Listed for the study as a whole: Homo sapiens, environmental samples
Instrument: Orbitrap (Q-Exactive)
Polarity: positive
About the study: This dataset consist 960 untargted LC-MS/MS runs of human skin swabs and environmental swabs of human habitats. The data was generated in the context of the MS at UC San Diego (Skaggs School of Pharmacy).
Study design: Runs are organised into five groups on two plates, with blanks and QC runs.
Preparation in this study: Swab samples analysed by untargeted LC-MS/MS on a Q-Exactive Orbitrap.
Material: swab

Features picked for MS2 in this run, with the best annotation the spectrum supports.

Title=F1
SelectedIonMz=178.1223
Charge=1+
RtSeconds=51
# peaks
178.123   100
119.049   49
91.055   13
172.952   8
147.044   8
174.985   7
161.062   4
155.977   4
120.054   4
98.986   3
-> Composition C11H16NO+; not identified further.
Annotated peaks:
  91.055 C7H7+ loss of C4H9NO
  119.049 C8H7O+ loss of C3H9N
  178.123 C11H16NO+ precursor

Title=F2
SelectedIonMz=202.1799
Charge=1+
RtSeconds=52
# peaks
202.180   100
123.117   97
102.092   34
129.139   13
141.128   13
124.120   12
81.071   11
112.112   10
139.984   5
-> Composition C11H24NO2+; not identified further.
Annotated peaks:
  81.071 C6H9+
  141.128 C9H17O+ loss of C2H7NO
  202.180 C11H24NO2+ precursor

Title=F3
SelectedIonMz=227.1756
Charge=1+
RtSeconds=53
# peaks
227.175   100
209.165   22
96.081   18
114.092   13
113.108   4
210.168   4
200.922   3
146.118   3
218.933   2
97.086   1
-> Composition C12H23N2O2+; not identified further.
Annotated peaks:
  96.081 C6H10N+
  113.108 C6H13N2+
  114.092 C6H12NO+
  146.118 C7H16NO2+ loss of C5H7N
  209.165 C12H21N2O+ loss of H2O
  227.175 C12H23N2O2+ precursor
